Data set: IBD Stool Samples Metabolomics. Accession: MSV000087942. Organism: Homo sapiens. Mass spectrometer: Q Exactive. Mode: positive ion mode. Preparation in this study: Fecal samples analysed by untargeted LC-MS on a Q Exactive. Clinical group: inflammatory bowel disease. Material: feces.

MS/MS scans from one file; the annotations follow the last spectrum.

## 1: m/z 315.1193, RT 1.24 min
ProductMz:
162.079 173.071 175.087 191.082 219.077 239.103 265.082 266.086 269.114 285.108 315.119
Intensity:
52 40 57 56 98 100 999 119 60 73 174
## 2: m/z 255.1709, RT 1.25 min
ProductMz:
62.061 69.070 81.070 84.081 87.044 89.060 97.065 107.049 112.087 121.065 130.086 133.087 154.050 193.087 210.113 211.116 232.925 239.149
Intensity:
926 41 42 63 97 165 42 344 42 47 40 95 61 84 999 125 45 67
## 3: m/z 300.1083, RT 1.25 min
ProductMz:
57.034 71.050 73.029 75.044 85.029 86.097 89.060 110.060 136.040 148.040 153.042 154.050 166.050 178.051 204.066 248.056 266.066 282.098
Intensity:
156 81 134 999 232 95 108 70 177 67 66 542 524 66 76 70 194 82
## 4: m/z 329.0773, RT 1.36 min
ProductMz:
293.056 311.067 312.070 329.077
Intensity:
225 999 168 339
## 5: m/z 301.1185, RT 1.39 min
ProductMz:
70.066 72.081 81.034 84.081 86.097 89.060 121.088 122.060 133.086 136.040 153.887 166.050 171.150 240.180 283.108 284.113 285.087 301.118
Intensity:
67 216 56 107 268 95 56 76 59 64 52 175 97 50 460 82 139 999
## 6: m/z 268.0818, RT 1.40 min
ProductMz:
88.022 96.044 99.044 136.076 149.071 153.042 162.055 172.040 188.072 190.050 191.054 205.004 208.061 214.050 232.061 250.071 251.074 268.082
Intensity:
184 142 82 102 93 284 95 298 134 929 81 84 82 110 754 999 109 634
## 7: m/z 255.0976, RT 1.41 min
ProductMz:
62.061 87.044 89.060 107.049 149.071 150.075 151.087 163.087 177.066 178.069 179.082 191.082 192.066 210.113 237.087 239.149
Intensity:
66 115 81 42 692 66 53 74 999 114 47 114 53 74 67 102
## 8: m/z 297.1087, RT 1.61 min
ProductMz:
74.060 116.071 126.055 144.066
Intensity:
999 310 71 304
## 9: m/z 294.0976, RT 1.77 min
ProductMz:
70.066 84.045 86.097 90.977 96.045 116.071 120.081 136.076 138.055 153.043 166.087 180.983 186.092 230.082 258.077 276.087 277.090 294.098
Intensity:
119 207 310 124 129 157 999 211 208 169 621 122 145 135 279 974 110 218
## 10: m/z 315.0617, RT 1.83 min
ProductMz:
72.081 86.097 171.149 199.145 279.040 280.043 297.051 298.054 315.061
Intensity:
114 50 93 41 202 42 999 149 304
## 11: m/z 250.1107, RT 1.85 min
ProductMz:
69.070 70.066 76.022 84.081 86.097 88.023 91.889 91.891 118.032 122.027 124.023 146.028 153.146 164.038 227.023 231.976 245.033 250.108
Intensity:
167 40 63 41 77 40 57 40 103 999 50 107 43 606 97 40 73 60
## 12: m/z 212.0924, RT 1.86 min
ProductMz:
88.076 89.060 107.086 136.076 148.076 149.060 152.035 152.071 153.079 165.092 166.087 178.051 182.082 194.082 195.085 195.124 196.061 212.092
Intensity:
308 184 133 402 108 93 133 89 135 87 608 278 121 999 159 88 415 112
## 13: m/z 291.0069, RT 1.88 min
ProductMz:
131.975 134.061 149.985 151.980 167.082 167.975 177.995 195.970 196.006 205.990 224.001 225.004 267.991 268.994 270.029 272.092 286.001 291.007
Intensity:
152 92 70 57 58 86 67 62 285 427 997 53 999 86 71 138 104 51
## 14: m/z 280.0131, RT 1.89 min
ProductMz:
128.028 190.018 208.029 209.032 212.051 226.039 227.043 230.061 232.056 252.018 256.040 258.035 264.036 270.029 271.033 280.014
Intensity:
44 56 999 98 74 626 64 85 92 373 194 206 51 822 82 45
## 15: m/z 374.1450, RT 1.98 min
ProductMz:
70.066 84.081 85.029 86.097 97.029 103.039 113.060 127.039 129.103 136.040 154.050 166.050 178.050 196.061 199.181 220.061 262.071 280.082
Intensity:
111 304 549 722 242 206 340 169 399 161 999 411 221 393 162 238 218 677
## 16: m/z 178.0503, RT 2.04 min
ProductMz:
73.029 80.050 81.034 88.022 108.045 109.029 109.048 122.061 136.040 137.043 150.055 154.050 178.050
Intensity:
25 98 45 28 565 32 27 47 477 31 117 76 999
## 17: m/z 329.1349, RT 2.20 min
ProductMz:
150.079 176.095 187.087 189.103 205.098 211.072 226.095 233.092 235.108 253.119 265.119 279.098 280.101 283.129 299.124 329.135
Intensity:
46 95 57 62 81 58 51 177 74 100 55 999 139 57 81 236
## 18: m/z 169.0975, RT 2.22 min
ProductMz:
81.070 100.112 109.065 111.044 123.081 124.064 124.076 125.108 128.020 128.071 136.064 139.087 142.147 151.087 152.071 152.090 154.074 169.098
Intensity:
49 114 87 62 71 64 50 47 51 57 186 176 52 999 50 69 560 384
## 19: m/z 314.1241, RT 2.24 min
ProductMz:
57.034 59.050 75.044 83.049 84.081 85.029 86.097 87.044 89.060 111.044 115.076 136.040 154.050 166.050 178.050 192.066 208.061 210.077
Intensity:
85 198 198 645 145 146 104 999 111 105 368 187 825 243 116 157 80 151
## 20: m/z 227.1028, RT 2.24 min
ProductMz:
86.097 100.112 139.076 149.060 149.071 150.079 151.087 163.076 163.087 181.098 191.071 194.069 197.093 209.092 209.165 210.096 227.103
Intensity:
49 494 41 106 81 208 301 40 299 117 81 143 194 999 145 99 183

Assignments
1 (315.1193): Likely formula C13H18N2O7 ([M+H]+, ion C13H19N2O7+). Likely class: Carboxylic acids and derivatives.
Possible structures for C13H18N2O7 [M+H]+ (probability): COC1=C(NC(CO)C(=O)O)C=C(CO)CC1=NCC(=O)O (in silico) 0.11; not listed 0.89
Peaks: 315.119 precursor; 285.108 C12H17N2O6+ (CH2O lost); 269.114 C12H17N2O5+ (CH2O2 lost); 265.082 C12H13N2O5+ (CH6O2 lost); 239.103 C11H15N2O4+ (C2H4O3 lost); 219.077 C11H11N2O3+ (C2H8O4 lost); 191.082 C10H11N2O2+ (C3H8O5 lost); 175.087 C10H11N2O+ (C3H8O6 lost); 173.071 C10H9N2O+ (C3H10O6 lost)
2 (255.1709): Likely formula C13H19NO3 ([M+NH4]+, ion C13H23N2O3+).
Peaks: 210.113 C11H16NO3+ (C2H7N lost); 154.050 C7H8NO3+ (C6H15N lost); 130.086 C6H12NO2+ (C7H11NO lost); 121.065 C8H9O+ (C5H14N2O2 lost); 107.049 C7H7O+ (C6H16N2O2 lost); 97.065 C6H9O+ (C7H14N2O2 lost); 87.044 C4H7O2+ (C9H16N2O lost); 84.081 C5H10N+ (C8H13NO3 lost); 81.070 C6H9+ (C7H14N2O3 lost); 69.070 C5H9+ (C8H14N2O3 lost); 62.061 C2H8NO+ (C11H15NO2 lost)
3 (300.1083): Likely formula C13H17NO7 ([M+H]+, ion C13H18NO7+).
Peaks: 282.098 C13H16NO6+ (H2O lost); 266.066 C12H12NO6+ (CH6O lost); 248.056 C12H10NO5+ (CH8O2 lost); 204.066 C11H10NO3+ (C2H8O4 lost); 178.051 C9H8NO3+ (C4H10O4 lost); 166.050 C8H8NO3+ (C5H10O4 lost); 154.050 C7H8NO3+ (C6H10O4 lost); 148.040 C8H6NO2+ (C5H12O5 lost); 136.040 C7H6NO2+ (C6H12O5 lost); 110.060 C6H8NO+ (C7H10O6 lost); 89.060 C4H9O2+; 86.097 C5H12N+; 85.029 C4H5O2+; 75.044 C3H7O2+; 73.029 C3H5O2+; 71.050 C4H7O+; 57.034 C3H5O+
4 (329.0773): Likely formula C16H12N2O6 ([M+H]+, ion C16H13N2O6+).
Possible structures for C16H12N2O6 [M+H]+ (probability): Actinocin, Cc1c2oc3c(C)ccc(C(=O)O)c3nc-2c(C(=O)O)c(N)c1=O 0.16; O=C(O)c1cccc(N=CC=Nc2cccc(C(=O)O)c2O)c1O 0.10; O=C(O)c1cc(N=CC=Nc2ccc(O)c(C(=O)O)c2)ccc1O 0.05; O=C(O)c1ccc(N=CC=Nc2ccc(C(=O)O)c(O)c2)cc1O 0.04; not listed 0.65
Peaks: 329.077 precursor; 311.067 C16H11N2O5+ (H2O lost); 293.056 C16H9N2O4+ (2 H2O lost)
5 (301.1185): Tentative composition C16H17N2O4+.
Peaks: 301.118 precursor; 285.087 C15H13N2O4+ (CH4 lost); 283.108 C16H15N2O3+ (H2O lost); 166.050 C8H8NO3+ (C8H9NO lost); 136.040 C7H6NO2+ (C9H11NO2 lost); 122.060 C7H8NO+ (C9H9NO3 lost); 84.081 C5H10N+; 81.034 C5H5O+; 72.081 C4H10N+; 70.066 C4H8N+
6 (268.0818): Likely formula C12H13NO6 ([M+H]+, ion C12H14NO6+).
Peaks: 268.082 precursor; 250.071 C12H12NO5+ (H2O lost); 232.061 C12H10NO4+ (2 H2O lost); 214.050 C12H8NO3+ (3 H2O lost); 208.061 C10H10NO4+ (C2H4O2 lost); 190.050 C10H8NO3+ (C2H6O3 lost); 188.072 C11H10NO2+ (CH4O4 lost); 172.040 C10H6NO2+ (C2H8O4 lost); 162.055 C9H8NO2+ (C3H6O4 lost); 153.042 C7H7NO3+•; 136.076 C8H10NO+ (C4H4O5 lost); 99.044 C5H7O2+ (C7H7NO4 lost); 96.044 C5H6NO+ (C7H8O5 lost)
7 (255.0976): Ion formula C11H15N2O5+; adduct and structure open.
Peaks: 237.087 C11H13N2O4+ (H2O lost); 192.066 C10H10NO3+ (CH5NO2 lost); 191.082 C10H11N2O2+ (CH2O2 + H2O lost); 179.082 C9H11N2O2+ (C2H4O3 lost); 177.066 C9H9N2O2+ (C2H6O3 lost); 163.087 C9H11N2O+ (C2H4O4 lost); 151.087 C8H11N2O+ (C3H4O4 lost); 149.071 C8H9N2O+ (C3H6O4 lost); 107.049 C7H7O+ (C4H8N2O4 lost); 89.060 C4H9O2+ (C7H6N2O3 lost); 87.044 C4H7O2+ (C7H8N2O3 lost); 62.061 C2H8NO+ (C9H7NO4 lost)
8 (297.1087): Likely formula C13H16N2O6 ([M+H]+, ion C13H17N2O6+).
Peaks: 144.066 C6H10NO3+ (C7H7NO3 lost); 126.055 C6H8NO2+ (C7H9NO4 lost); 116.071 C5H10NO2+ (C8H7NO4 lost); 74.060 C3H8NO+
9 (294.0976): Likely formula C14H15NO6 ([M+H]+, ion C14H16NO6+). Likely class: Carboxylic acids and derivatives.
Peaks: 294.098 precursor; 276.087 C14H14NO5+ (H2O lost); 258.077 C14H12NO4+ (2 H2O lost); 230.082 C13H12NO3+ (CH2O2 + H2O lost); 186.092 C12H12NO+ (C2H4O5 lost); 166.087 C9H12NO2+ (C5H4O4 lost); 153.043 C7H7NO3+•; 138.055 C7H8NO2+ (C7H8O4 lost); 136.076 C8H10NO+ (C6H6O5 lost); 120.081 C8H10N+ (C6H6O6 lost); 116.071 C5H10NO2+ (C9H6O4 lost); 96.045 C5H6NO+ (C9H10O5 lost); 84.045 C4H6NO+; 70.066 C4H8N+
10 (315.0617): Likely formula C15H10N2O6 ([M+H]+, ion C15H11N2O6+).
Peaks: 315.061 precursor; 297.051 C15H9N2O5+ (H2O lost)
11 (250.1107): Likely formula C10H19NO4S ([M+H]+, ion C10H20NO4S+). Likely class: Carboxylic acids and derivatives.
Possible structures for C10H19NO4S [M+H]+ (probability): N-acetylfelinine*, CC(=O)NC(CSC(C)(C)CCO)C(=O)O 0.17; CC(=O)NC(CSCCC(C)(C)O)C(=O)O 0.04; not listed 0.79
Peaks: 164.038 C5H10NO3S+ (C5H10O lost); 146.028 C5H8NO2S+ (C5H12O2 lost); 122.027 C3H8NO2S+ (C7H12O2 lost); 118.032 C4H8NOS+ (C6H12O3 lost); 88.023 C3H6NS+ (C7H14O4 lost); 86.097 C5H12N+ (C5H8O4S lost); 84.081 C5H10N+ (C5H10O4S lost); 76.022 C2H6NS+ (C8H14O4 lost); 70.066 C4H8N+ (C6H12O4S lost); 69.070 C5H9+ (C5H11NO4S lost)
12 (212.0924): Ion formula C10H14NO4+; adduct and structure open.
Peaks: 212.092 precursor; 196.061 C9H10NO4+ (CH4 lost); 194.082 C10H12NO3+ (H2O lost); 182.082 C9H12NO3+ (CH2O lost); 178.051 C9H8NO3+ (CH6O lost); 166.087 C9H12NO2+ (CH2O2 lost); 153.079 C8H11NO2+•; 152.071 C8H10NO2+ (C2H4O2 lost); 152.035 C7H6NO3+ (C3H8O lost); 149.060 C9H9O2+ (CH5NO2 lost); 148.076 C9H10NO+ (CH2O2 + H2O lost); 136.076 C8H10NO+ (C2H4O3 lost); 107.086 C8H11+ (C2H3NO4 lost); 89.060 C4H9O2+ (C6H5NO2 lost); 88.076 C4H10NO+ (C6H4O3 lost)
13 (291.0069): Unknown.
14 (280.0131): No annotation.
15 (374.1450): Likely formula C16H23NO9 ([M+H]+, ion C16H24NO9+).
Peaks: 280.082 C13H14NO6+ (C3H10O3 lost); 262.071 C13H12NO5+ (C3H12O4 lost); 196.061 C9H10NO4+ (C7H14O5 lost); 178.050 C9H8NO3+ (C7H16O6 lost); 166.050 C8H8NO3+; 154.050 C7H8NO3+; 136.040 C7H6NO2+; 127.039 C6H7O3+; 113.060 C6H9O2+; 103.039 C4H7O3+; 97.029 C5H5O2+; 86.097 C5H12N+; 85.029 C4H5O2+; 84.081 C5H10N+; 70.066 C4H8N+
16 (178.0503): C9H9NO4, seen as [M+H-H2O]+; assigned to N-Acetyl Mesalazine, CC(=O)Nc1ccc(O)c(C(=O)O)c1. Likely class: Benzene and substituted derivatives.
Possible structures for C9H9NO4 [M+H-H2O]+ (probability): N-Acetyl Mesalazine, CC(=O)Nc1ccc(O)c(C(=O)O)c1 0.91; not listed 0.09
Peaks: 178.050 precursor; 150.055 C8H8NO2+ (CO lost); 136.040 C7H6NO2+ (C2H2O lost); 122.061 C7H8NO+ (C2O2 lost); 109.029 C6H5O2+ (C3H3NO lost); 108.045 C6H6NO+ (C3H2O2 lost); 81.034 C5H5O+ (C4H3NO2 lost); 80.050 C5H6N+ (C4H2O3 lost); 73.029 C3H5O2+ (C6H3NO lost)
17 (329.1349): Ion formula C14H21N2O7+; adduct and structure open. Likely class: Carboxylic acids and derivatives.
Peaks: 329.135 precursor; 299.124 C13H19N2O6+ (CH2O lost); 283.129 C13H19N2O5+ (CH2O2 lost); 279.098 C13H15N2O5+ (CH6O2 lost); 265.119 C13H17N2O4+ (CH2O2 + H2O lost); 253.119 C12H17N2O4+ (C2H4O3 lost); 235.108 C12H15N2O3+ (C2H6O4 lost); 233.092 C12H13N2O3+ (C2H8O4 lost); 211.072 C9H11N2O4+ (C5H10O3 lost); 205.098 C11H13N2O2+ (C3H8O5 lost); 189.103 C11H13N2O+ (C3H8O6 lost); 187.087 C11H11N2O+ (C3H10O6 lost)
18 (169.0975): Likely formula C8H12N2O2 ([M+H]+, ion C8H13N2O2+).
Peaks: 169.098 precursor; 154.074 C7H10N2O2+•; 152.071 C8H10NO2+ (NH3 lost); 151.087 C8H11N2O+ (H2O lost); 139.087 C7H11N2O+ (CH2O lost); 136.064 C7H8N2O+•; 128.071 C6H10NO2+ (C2H3N lost); 125.108 C7H13N2+ (CO2 lost); 124.076 C7H10NO+ (CH3NO lost); 111.044 C6H7O2+ (C2H6N2 lost); 109.065 C7H9O+ (CH4N2O lost); 81.070 C6H9+ (C2H4N2O2 lost)
19 (314.1241): Tentative composition C14H20NO7+.
Peaks: 210.077 C10H12NO4+ (C4H8O3 lost); 208.061 C10H10NO4+ (C4H10O3 lost); 192.066 C10H10NO3+ (C4H10O4 lost); 178.050 C9H8NO3+ (C5H12O4 lost); 166.050 C8H8NO3+ (C6H12O4 lost); 154.050 C7H8NO3+ (C7H12O4 lost); 136.040 C7H6NO2+ (C7H14O5 lost); 115.076 C6H11O2+ (C8H9NO5 lost); 111.044 C6H7O2+; 89.060 C4H9O2+; 87.044 C4H7O2+; 86.097 C5H12N+; 85.029 C4H5O2+; 84.081 C5H10N+; 83.049 C5H7O+; 75.044 C3H7O2+; 59.050 C3H7O+; 57.034 C3H5O+
20 (227.1028): Likely formula C10H14N2O4 ([M+H]+, ion C10H15N2O4+). Likely class: Carboxylic acids and derivatives.
Peaks: 227.103 precursor; 209.092 C10H13N2O3+ (H2O lost); 197.093 C9H13N2O3+ (CH2O lost); 194.069 C9H10N2O3+•; 181.098 C9H13N2O2+ (CH2O2 lost); 163.087 C9H11N2O+ (CH2O2 + H2O lost); 151.087 C8H11N2O+ (C2H4O3 lost); 150.079 C8H10N2O+•; 149.071 C8H9N2O+ (C2H6O3 lost); 149.060 C9H9O2+ (CH6N2O2 lost); 139.076 C8H11O2+ (C2H4N2O2 lost); 86.097 C5H12N+ (C5H3NO4 lost)
